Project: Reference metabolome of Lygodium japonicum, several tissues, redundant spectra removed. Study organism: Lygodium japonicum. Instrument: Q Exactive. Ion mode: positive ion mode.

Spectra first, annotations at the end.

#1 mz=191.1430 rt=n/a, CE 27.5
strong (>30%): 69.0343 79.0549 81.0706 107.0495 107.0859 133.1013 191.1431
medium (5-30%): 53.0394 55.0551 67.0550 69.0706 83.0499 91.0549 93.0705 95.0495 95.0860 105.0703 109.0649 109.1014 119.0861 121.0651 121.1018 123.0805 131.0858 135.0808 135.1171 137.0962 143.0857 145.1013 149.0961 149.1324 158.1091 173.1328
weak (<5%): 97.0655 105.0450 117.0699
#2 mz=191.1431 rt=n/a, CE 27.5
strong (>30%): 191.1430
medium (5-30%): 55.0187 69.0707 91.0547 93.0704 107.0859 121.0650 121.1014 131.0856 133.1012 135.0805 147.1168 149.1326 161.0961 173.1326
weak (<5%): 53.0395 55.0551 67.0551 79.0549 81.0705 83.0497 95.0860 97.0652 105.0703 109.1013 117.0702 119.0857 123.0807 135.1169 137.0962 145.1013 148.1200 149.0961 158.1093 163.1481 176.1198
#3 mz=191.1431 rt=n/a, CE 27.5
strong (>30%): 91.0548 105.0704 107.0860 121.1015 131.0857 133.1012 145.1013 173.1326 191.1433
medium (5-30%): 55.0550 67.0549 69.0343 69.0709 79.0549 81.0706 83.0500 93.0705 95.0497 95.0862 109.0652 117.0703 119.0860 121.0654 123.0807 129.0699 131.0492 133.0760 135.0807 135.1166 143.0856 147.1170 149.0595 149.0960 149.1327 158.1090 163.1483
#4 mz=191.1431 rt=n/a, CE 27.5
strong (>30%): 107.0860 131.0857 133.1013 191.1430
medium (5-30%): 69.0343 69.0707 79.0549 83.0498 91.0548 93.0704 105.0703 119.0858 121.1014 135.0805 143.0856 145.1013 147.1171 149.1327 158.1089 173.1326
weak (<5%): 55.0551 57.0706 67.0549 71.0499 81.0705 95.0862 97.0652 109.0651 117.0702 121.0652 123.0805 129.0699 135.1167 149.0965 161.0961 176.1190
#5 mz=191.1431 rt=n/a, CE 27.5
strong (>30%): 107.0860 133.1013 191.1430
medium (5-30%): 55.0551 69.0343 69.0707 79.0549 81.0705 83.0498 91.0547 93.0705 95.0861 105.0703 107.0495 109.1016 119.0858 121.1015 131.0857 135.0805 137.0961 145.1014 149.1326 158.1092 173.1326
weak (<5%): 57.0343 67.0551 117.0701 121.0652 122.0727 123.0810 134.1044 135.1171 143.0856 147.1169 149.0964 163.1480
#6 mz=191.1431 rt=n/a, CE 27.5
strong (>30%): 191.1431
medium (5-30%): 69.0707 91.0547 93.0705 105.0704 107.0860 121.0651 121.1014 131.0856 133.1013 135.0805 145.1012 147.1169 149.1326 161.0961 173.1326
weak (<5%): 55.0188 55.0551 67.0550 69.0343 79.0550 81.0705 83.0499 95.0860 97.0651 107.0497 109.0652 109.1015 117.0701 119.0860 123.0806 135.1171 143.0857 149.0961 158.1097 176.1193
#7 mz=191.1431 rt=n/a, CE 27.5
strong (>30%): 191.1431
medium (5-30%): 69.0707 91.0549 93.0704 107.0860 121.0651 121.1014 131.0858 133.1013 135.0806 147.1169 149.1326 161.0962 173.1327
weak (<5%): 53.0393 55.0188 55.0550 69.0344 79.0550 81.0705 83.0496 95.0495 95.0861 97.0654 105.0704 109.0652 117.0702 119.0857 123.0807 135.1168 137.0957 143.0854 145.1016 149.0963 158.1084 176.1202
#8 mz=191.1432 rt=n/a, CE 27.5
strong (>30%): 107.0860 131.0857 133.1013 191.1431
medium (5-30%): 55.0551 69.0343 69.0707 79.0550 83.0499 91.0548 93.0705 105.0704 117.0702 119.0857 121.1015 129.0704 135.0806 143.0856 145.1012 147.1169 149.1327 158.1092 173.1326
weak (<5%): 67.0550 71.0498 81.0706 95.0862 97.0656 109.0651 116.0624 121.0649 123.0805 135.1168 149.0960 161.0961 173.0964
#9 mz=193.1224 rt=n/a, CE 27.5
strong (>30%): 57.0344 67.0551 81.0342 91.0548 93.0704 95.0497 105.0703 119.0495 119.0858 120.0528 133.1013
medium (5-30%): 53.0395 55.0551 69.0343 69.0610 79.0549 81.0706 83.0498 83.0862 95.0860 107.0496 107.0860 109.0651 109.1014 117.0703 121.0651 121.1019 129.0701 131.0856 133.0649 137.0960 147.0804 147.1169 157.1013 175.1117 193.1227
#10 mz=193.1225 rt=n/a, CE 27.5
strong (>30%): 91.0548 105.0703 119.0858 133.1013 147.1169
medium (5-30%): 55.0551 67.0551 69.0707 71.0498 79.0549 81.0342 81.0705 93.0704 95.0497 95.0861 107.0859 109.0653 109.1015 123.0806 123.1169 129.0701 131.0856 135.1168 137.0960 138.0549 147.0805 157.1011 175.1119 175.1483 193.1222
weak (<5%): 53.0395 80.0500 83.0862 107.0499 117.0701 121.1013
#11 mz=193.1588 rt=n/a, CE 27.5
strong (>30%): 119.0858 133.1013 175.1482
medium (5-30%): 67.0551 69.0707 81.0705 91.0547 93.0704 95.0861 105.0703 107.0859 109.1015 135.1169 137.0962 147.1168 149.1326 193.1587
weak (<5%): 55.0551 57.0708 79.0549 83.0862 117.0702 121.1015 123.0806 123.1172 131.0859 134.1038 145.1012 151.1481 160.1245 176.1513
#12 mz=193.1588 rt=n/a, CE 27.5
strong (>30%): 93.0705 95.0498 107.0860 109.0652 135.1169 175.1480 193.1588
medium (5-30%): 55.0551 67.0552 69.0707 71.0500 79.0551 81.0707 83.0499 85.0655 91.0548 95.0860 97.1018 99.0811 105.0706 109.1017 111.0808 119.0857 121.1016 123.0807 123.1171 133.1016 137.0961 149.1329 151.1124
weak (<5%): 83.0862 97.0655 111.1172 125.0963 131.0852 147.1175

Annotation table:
1 (191.1430): Composition C13H19O+; not identified further.
Peak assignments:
53.0394: C4H5+ loss of C9H14O
55.0551: C4H7+ loss of C9H12O
67.0550: C5H7+ loss of C8H12O
69.0343: C4H5O+ loss of C9H14
69.0706: C5H9+ loss of C8H10O
79.0549: C6H7+ loss of C7H12O
81.0706: C6H9+ loss of C7H10O
83.0499: C5H7O+ loss of C8H12
91.0549: C7H7+ loss of C6H12O
93.0705: C7H9+ loss of C6H10O
95.0495: C6H7O+ loss of C7H12
95.0860: C7H11+ loss of C6H8O
97.0655: C6H9O+ loss of C7H10
105.0703: C8H9+ loss of C5H10O
107.0495: C7H7O+ loss of C6H12
107.0859: C8H11+ loss of C5H8O
109.0649: C7H9O+ loss of C6H10
109.1014: C8H13+ loss of C5H6O
117.0699: C9H9+ loss of C4H10O
119.0861: C9H11+ loss of C4H8O
121.0651: C8H9O+ loss of C5H10
121.1018: C9H13+ loss of C4H6O
123.0805: C8H11O+ loss of C5H8
131.0858: C10H11+ loss of C3H8O
133.1013: C10H13+ loss of C3H6O
135.0808: C9H11O+ loss of C4H8
135.1171: C10H15+ loss of C3H4O
137.0962: C9H13O+ loss of C4H6
143.0857: C11H11+ loss of C2H8O
145.1013: C11H13+ loss of C2H6O
149.0961: C10H13O+ loss of C3H6
149.1324: C11H17+ loss of C2H2O
173.1328: C13H17+ loss of H2O
191.1431: C13H19O+ (precursor)
2 (191.1431): Composition C13H19O+; not identified further.
Possible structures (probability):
4-[(E)-but-2-enylidene]-3,5,5-trimethylcyclohex-2-en-1-one, CC=CC=C1C(C)=CC(=O)CC1(C)C as [M+H]+ 0.06
4-Oxo-.beta.-isodamascol, C=C(C)C(O)C1=C(C)C(=O)CCC1(C)C as [M+H-H2O]+ 0.04
CC12C=CC(=O)CC1C(C)(C)C(O)CC2 as [M+H-H2O]+ 0.03
something else 0.87
Peak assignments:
55.0187: C3H3O+ loss of C10H16
55.0551: C4H7+ loss of C9H12O
67.0551: C5H7+ loss of C8H12O
69.0707: C5H9+ loss of C8H10O
79.0549: C6H7+ loss of C7H12O
81.0705: C6H9+ loss of C7H10O
83.0497: C5H7O+ loss of C8H12
91.0547: C7H7+ loss of C6H12O
93.0704: C7H9+ loss of C6H10O
95.0860: C7H11+ loss of C6H8O
97.0652: C6H9O+ loss of C7H10
105.0703: C8H9+ loss of C5H10O
107.0859: C8H11+ loss of C5H8O
109.1013: C8H13+ loss of C5H6O
117.0702: C9H9+ loss of C4H10O
119.0857: C9H11+ loss of C4H8O
121.0650: C8H9O+ loss of C5H10
121.1014: C9H13+ loss of C4H6O
123.0807: C8H11O+ loss of C5H8
131.0856: C10H11+ loss of C3H8O
133.1012: C10H13+ loss of C3H6O
135.0805: C9H11O+ loss of C4H8
135.1169: C10H15+ loss of C3H4O
137.0962: C9H13O+ loss of C4H6
145.1013: C11H13+ loss of C2H6O
147.1168: C11H15+ loss of C2H4O
149.0961: C10H13O+ loss of C3H6
149.1326: C11H17+ loss of C2H2O
161.0961: C11H13O+ loss of C2H6
163.1481: C12H19+ loss of CO
173.1326: C13H17+ loss of H2O
191.1430: C13H19O+ (precursor)
3 (191.1431): Composition C13H19O+; not identified further.
Peak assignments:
55.0550: C4H7+ loss of C9H12O
67.0549: C5H7+ loss of C8H12O
69.0343: C4H5O+ loss of C9H14
69.0709: C5H9+ loss of C8H10O
79.0549: C6H7+ loss of C7H12O
81.0706: C6H9+ loss of C7H10O
83.0500: C5H7O+ loss of C8H12
91.0548: C7H7+ loss of C6H12O
93.0705: C7H9+ loss of C6H10O
95.0497: C6H7O+ loss of C7H12
95.0862: C7H11+ loss of C6H8O
105.0704: C8H9+ loss of C5H10O
107.0860: C8H11+ loss of C5H8O
109.0652: C7H9O+ loss of C6H10
117.0703: C9H9+ loss of C4H10O
119.0860: C9H11+ loss of C4H8O
121.0654: C8H9O+ loss of C5H10
121.1015: C9H13+ loss of C4H6O
123.0807: C8H11O+ loss of C5H8
129.0699: C10H9+ loss of C3H10O
131.0857: C10H11+ loss of C3H8O
133.1012: C10H13+ loss of C3H6O
135.0807: C9H11O+ loss of C4H8
135.1166: C10H15+ loss of C3H4O
143.0856: C11H11+ loss of C2H8O
145.1013: C11H13+ loss of C2H6O
147.1170: C11H15+ loss of C2H4O
149.0960: C10H13O+ loss of C3H6
149.1327: C11H17+ loss of C2H2O
158.1090: C12H14+•
163.1483: C12H19+ loss of CO
173.1326: C13H17+ loss of H2O
191.1433: C13H19O+ (precursor)
4 (191.1431): Composition C13H19O+; not identified further.
Peak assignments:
55.0551: C4H7+ loss of C9H12O
67.0549: C5H7+ loss of C8H12O
69.0343: C4H5O+ loss of C9H14
69.0707: C5H9+ loss of C8H10O
79.0549: C6H7+ loss of C7H12O
81.0705: C6H9+ loss of C7H10O
83.0498: C5H7O+ loss of C8H12
91.0548: C7H7+ loss of C6H12O
93.0704: C7H9+ loss of C6H10O
95.0862: C7H11+ loss of C6H8O
97.0652: C6H9O+ loss of C7H10
105.0703: C8H9+ loss of C5H10O
107.0860: C8H11+ loss of C5H8O
109.0651: C7H9O+ loss of C6H10
117.0702: C9H9+ loss of C4H10O
119.0858: C9H11+ loss of C4H8O
121.0652: C8H9O+ loss of C5H10
121.1014: C9H13+ loss of C4H6O
123.0805: C8H11O+ loss of C5H8
129.0699: C10H9+ loss of C3H10O
131.0857: C10H11+ loss of C3H8O
133.1013: C10H13+ loss of C3H6O
135.0805: C9H11O+ loss of C4H8
135.1167: C10H15+ loss of C3H4O
143.0856: C11H11+ loss of C2H8O
145.1013: C11H13+ loss of C2H6O
147.1171: C11H15+ loss of C2H4O
149.0965: C10H13O+ loss of C3H6
149.1327: C11H17+ loss of C2H2O
158.1089: C12H14+•
161.0961: C11H13O+ loss of C2H6
173.1326: C13H17+ loss of H2O
191.1430: C13H19O+ (precursor)
5 (191.1431): Composition C13H19O+; not identified further.
Peak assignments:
55.0551: C4H7+ loss of C9H12O
67.0551: C5H7+ loss of C8H12O
69.0343: C4H5O+ loss of C9H14
69.0707: C5H9+ loss of C8H10O
79.0549: C6H7+ loss of C7H12O
81.0705: C6H9+ loss of C7H10O
83.0498: C5H7O+ loss of C8H12
91.0547: C7H7+ loss of C6H12O
93.0705: C7H9+ loss of C6H10O
95.0861: C7H11+ loss of C6H8O
105.0703: C8H9+ loss of C5H10O
107.0495: C7H7O+ loss of C6H12
107.0860: C8H11+ loss of C5H8O
109.1016: C8H13+ loss of C5H6O
119.0858: C9H11+ loss of C4H8O
121.0652: C8H9O+ loss of C5H10
121.1015: C9H13+ loss of C4H6O
131.0857: C10H11+ loss of C3H8O
133.1013: C10H13+ loss of C3H6O
135.0805: C9H11O+ loss of C4H8
135.1171: C10H15+ loss of C3H4O
137.0961: C9H13O+ loss of C4H6
143.0856: C11H11+ loss of C2H8O
145.1014: C11H13+ loss of C2H6O
147.1169: C11H15+ loss of C2H4O
149.1326: C11H17+ loss of C2H2O
163.1480: C12H19+ loss of CO
173.1326: C13H17+ loss of H2O
191.1430: C13H19O+ (precursor)
6 (191.1431): Composition C13H19O+; not identified further.
Possible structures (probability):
4-[(E)-but-2-enylidene]-3,5,5-trimethylcyclohex-2-en-1-one, CC=CC=C1C(C)=CC(=O)CC1(C)C as [M+H]+ 0.06
4-Oxo-.beta.-isodamascol, C=C(C)C(O)C1=C(C)C(=O)CCC1(C)C as [M+H-H2O]+ 0.04
CC12C=CC(=O)CC1C(C)(C)C(O)CC2 as [M+H-H2O]+ 0.03
something else 0.87
Peak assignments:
55.0188: C3H3O+ loss of C10H16
55.0551: C4H7+ loss of C9H12O
67.0550: C5H7+ loss of C8H12O
69.0343: C4H5O+ loss of C9H14
69.0707: C5H9+ loss of C8H10O
79.0550: C6H7+ loss of C7H12O
81.0705: C6H9+ loss of C7H10O
83.0499: C5H7O+ loss of C8H12
91.0547: C7H7+ loss of C6H12O
93.0705: C7H9+ loss of C6H10O
95.0860: C7H11+ loss of C6H8O
97.0651: C6H9O+ loss of C7H10
105.0704: C8H9+ loss of C5H10O
107.0497: C7H7O+ loss of C6H12
107.0860: C8H11+ loss of C5H8O
109.0652: C7H9O+ loss of C6H10
109.1015: C8H13+ loss of C5H6O
117.0701: C9H9+ loss of C4H10O
119.0860: C9H11+ loss of C4H8O
121.0651: C8H9O+ loss of C5H10
121.1014: C9H13+ loss of C4H6O
123.0806: C8H11O+ loss of C5H8
131.0856: C10H11+ loss of C3H8O
133.1013: C10H13+ loss of C3H6O
135.0805: C9H11O+ loss of C4H8
135.1171: C10H15+ loss of C3H4O
143.0857: C11H11+ loss of C2H8O
145.1012: C11H13+ loss of C2H6O
147.1169: C11H15+ loss of C2H4O
149.0961: C10H13O+ loss of C3H6
149.1326: C11H17+ loss of C2H2O
158.1097: C12H14+•
161.0961: C11H13O+ loss of C2H6
173.1326: C13H17+ loss of H2O
176.1193: C12H16O+•
191.1431: C13H19O+ (precursor)
7 (191.1431): Composition C13H19O+; not identified further.
Possible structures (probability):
4-[(E)-but-2-enylidene]-3,5,5-trimethylcyclohex-2-en-1-one, CC=CC=C1C(C)=CC(=O)CC1(C)C as [M+H]+ 0.06
4-Oxo-.beta.-isodamascol, C=C(C)C(O)C1=C(C)C(=O)CCC1(C)C as [M+H-H2O]+ 0.04
CC12C=CC(=O)CC1C(C)(C)C(O)CC2 as [M+H-H2O]+ 0.03
something else 0.87
Peak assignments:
53.0393: C4H5+ loss of C9H14O
55.0188: C3H3O+ loss of C10H16
55.0550: C4H7+ loss of C9H12O
69.0344: C4H5O+ loss of C9H14
69.0707: C5H9+ loss of C8H10O
79.0550: C6H7+ loss of C7H12O
81.0705: C6H9+ loss of C7H10O
83.0496: C5H7O+ loss of C8H12
91.0549: C7H7+ loss of C6H12O
93.0704: C7H9+ loss of C6H10O
95.0495: C6H7O+ loss of C7H12
95.0861: C7H11+ loss of C6H8O
97.0654: C6H9O+ loss of C7H10
105.0704: C8H9+ loss of C5H10O
107.0860: C8H11+ loss of C5H8O
109.0652: C7H9O+ loss of C6H10
117.0702: C9H9+ loss of C4H10O
119.0857: C9H11+ loss of C4H8O
121.0651: C8H9O+ loss of C5H10
121.1014: C9H13+ loss of C4H6O
123.0807: C8H11O+ loss of C5H8
131.0858: C10H11+ loss of C3H8O
133.1013: C10H13+ loss of C3H6O
135.0806: C9H11O+ loss of C4H8
135.1168: C10H15+ loss of C3H4O
137.0957: C9H13O+ loss of C4H6
143.0854: C11H11+ loss of C2H8O
145.1016: C11H13+ loss of C2H6O
147.1169: C11H15+ loss of C2H4O
149.0963: C10H13O+ loss of C3H6
149.1326: C11H17+ loss of C2H2O
158.1084: C12H14+•
161.0962: C11H13O+ loss of C2H6
173.1327: C13H17+ loss of H2O
191.1431: C13H19O+ (precursor)
8 (191.1432): Composition C13H19O+; not identified further.
Peak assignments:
55.0551: C4H7+ loss of C9H12O
67.0550: C5H7+ loss of C8H12O
69.0343: C4H5O+ loss of C9H14
69.0707: C5H9+ loss of C8H10O
79.0550: C6H7+ loss of C7H12O
81.0706: C6H9+ loss of C7H10O
83.0499: C5H7O+ loss of C8H12
91.0548: C7H7+ loss of C6H12O
93.0705: C7H9+ loss of C6H10O
95.0862: C7H11+ loss of C6H8O
97.0656: C6H9O+ loss of C7H10
105.0704: C8H9+ loss of C5H10O
107.0860: C8H11+ loss of C5H8O
117.0702: C9H9+ loss of C4H10O
119.0857: C9H11+ loss of C4H8O
121.0649: C8H9O+ loss of C5H10
121.1015: C9H13+ loss of C4H6O
123.0805: C8H11O+ loss of C5H8
129.0704: C10H9+ loss of C3H10O
131.0857: C10H11+ loss of C3H8O
133.1013: C10H13+ loss of C3H6O
135.0806: C9H11O+ loss of C4H8
135.1168: C10H15+ loss of C3H4O
143.0856: C11H11+ loss of C2H8O
145.1012: C11H13+ loss of C2H6O
147.1169: C11H15+ loss of C2H4O
149.0960: C10H13O+ loss of C3H6
149.1327: C11H17+ loss of C2H2O
158.1092: C12H14+•
161.0961: C11H13O+ loss of C2H6
173.1326: C13H17+ loss of H2O
191.1431: C13H19O+ (precursor)
9 (193.1224): Composition C12H17O2+; not identified further.
Peak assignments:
53.0395: C4H5+ loss of C8H12O2
55.0551: C4H7+ loss of C8H10O2
57.0344: C3H5O+ loss of C9H12O
67.0551: C5H7+ loss of C7H10O2
69.0343: C4H5O+ loss of C8H12O
79.0549: C6H7+ loss of C6H10O2
81.0342: C5H5O+ loss of C7H12O
81.0706: C6H9+ loss of C6H8O2
83.0498: C5H7O+ loss of C7H10O
83.0862: C6H11+ loss of C6H6O2
91.0548: C7H7+ loss of C5H10O2
93.0704: C7H9+ loss of C5H8O2
95.0497: C6H7O+ loss of C6H10O
95.0860: C7H11+ loss of C5H6O2
105.0703: C8H9+ loss of C4H8O2
107.0496: C7H7O+ loss of C5H10O
107.0860: C8H11+ loss of C4H6O2
109.0651: C7H9O+ loss of C5H8O
109.1014: C8H13+ loss of C4H4O2
117.0703: C9H9+ loss of C3H8O2
119.0495: C8H7O+ loss of C4H10O
119.0858: C9H11+ loss of C3H6O2
121.0651: C8H9O+ loss of C4H8O
121.1019: C9H13+ loss of C3H4O2
129.0701: C10H9+ loss of C2H8O2
131.0856: C10H11+ loss of C2H6O2
133.0649: C9H9O+ loss of C3H8O
133.1013: C10H13+ loss of C2H4O2
137.0960: C9H13O+ loss of C3H4O
147.0804: C10H11O+ loss of C2H6O
147.1169: C11H15+ loss of CH2O2
157.1013: C12H13+ loss of 2 H2O
175.1117: C12H15O+ loss of H2O
193.1227: C12H17O2+ (precursor)
10 (193.1225): Composition C12H17O2+; not identified further.
Possible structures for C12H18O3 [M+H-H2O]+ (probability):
Jasmonic acid, CCC=CCC1C(=O)CCC1CC(=O)O 0.14
something else 0.86
Peak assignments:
53.0395: C4H5+ loss of C8H12O2
55.0551: C4H7+ loss of C8H10O2
67.0551: C5H7+ loss of C7H10O2
69.0707: C5H9+ loss of C7H8O2
71.0498: C4H7O+ loss of C8H10O
79.0549: C6H7+ loss of C6H10O2
81.0342: C5H5O+ loss of C7H12O
81.0705: C6H9+ loss of C6H8O2
83.0862: C6H11+ loss of C6H6O2
91.0548: C7H7+ loss of C5H10O2
93.0704: C7H9+ loss of C5H8O2
95.0497: C6H7O+ loss of C6H10O
95.0861: C7H11+ loss of C5H6O2
105.0703: C8H9+ loss of C4H8O2
107.0859: C8H11+ loss of C4H6O2
109.0653: C7H9O+ loss of C5H8O
109.1015: C8H13+ loss of C4H4O2
117.0701: C9H9+ loss of C3H8O2
119.0858: C9H11+ loss of C3H6O2
121.1013: C9H13+ loss of C3H4O2
123.0806: C8H11O+ loss of C4H6O
123.1169: C9H15+ loss of C3H2O2
129.0701: C10H9+ loss of C2H8O2
131.0856: C10H11+ loss of C2H6O2
133.1013: C10H13+ loss of C2H4O2
135.1168: C10H15+ loss of C2H2O2
137.0960: C9H13O+ loss of C3H4O
147.0805: C10H11O+ loss of C2H6O
147.1169: C11H15+ loss of CH2O2
157.1011: C12H13+ loss of 2 H2O
175.1119: C12H15O+ loss of H2O
193.1222: C12H17O2+ (precursor)
11 (193.1588): Composition C13H21O+; not identified further.
Peak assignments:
55.0551: C4H7+ loss of C9H14O
57.0708: C4H9+ loss of C9H12O
67.0551: C5H7+ loss of C8H14O
69.0707: C5H9+ loss of C8H12O
81.0705: C6H9+ loss of C7H12O
91.0547: C7H7+ loss of C6H14O
93.0704: C7H9+ loss of C6H12O
95.0861: C7H11+ loss of C6H10O
105.0703: C8H9+ loss of C5H12O
107.0859: C8H11+ loss of C5H10O
109.1015: C8H13+ loss of C5H8O
119.0858: C9H11+ loss of C4H10O
121.1015: C9H13+ loss of C4H8O
133.1013: C10H13+ loss of C3H8O
135.1169: C10H15+ loss of C3H6O
137.0962: C9H13O+ loss of C4H8
145.1012: C11H13+ loss of C2H8O
147.1168: C11H15+ loss of C2H6O
149.1326: C11H17+ loss of C2H4O
151.1481: C11H19+ loss of C2H2O
175.1482: C13H19+ loss of H2O
193.1587: C13H21O+ (precursor)
12 (193.1588): Composition C13H21O+; not identified further.
Possible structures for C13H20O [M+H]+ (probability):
Ionone, CC(=O)C=CC1C(C)=CCCC1(C)C 0.39
pseudoionone, CC(=O)C=CC=C(C)CCC=C(C)C 0.10
7-methyl-4-propan-2-yl-1,3,3a,4,5,7a-hexahydroinden-2-one, CC1=CCC(C(C)C)C2CC(=O)CC12 0.04
something else 0.47
Peak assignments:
55.0551: C4H7+ loss of C9H14O
67.0552: C5H7+ loss of C8H14O
69.0707: C5H9+ loss of C8H12O
71.0500: C4H7O+ loss of C9H14
79.0551: C6H7+ loss of C7H14O
81.0707: C6H9+ loss of C7H12O
83.0499: C5H7O+ loss of C8H14
85.0655: C5H9O+ loss of C8H12
91.0548: C7H7+ loss of C6H14O
93.0705: C7H9+ loss of C6H12O
95.0498: C6H7O+ loss of C7H14
95.0860: C7H11+ loss of C6H10O
97.1018: C7H13+ loss of C6H8O
99.0811: C6H11O+ loss of C7H10
105.0706: C8H9+ loss of C5H12O
107.0860: C8H11+ loss of C5H10O
109.0652: C7H9O+ loss of C6H12
109.1017: C8H13+ loss of C5H8O
111.0808: C7H11O+ loss of C6H10
119.0857: C9H11+ loss of C4H10O
121.1016: C9H13+ loss of C4H8O
123.0807: C8H11O+ loss of C5H10
123.1171: C9H15+ loss of C4H6O
133.1016: C10H13+ loss of C3H8O
135.1169: C10H15+ loss of C3H6O
137.0961: C9H13O+ loss of C4H8
149.1329: C11H17+ loss of C2H4O
151.1124: C10H15O+ loss of C3H6
175.1480: C13H19+ loss of H2O
193.1588: C13H21O+ (precursor)
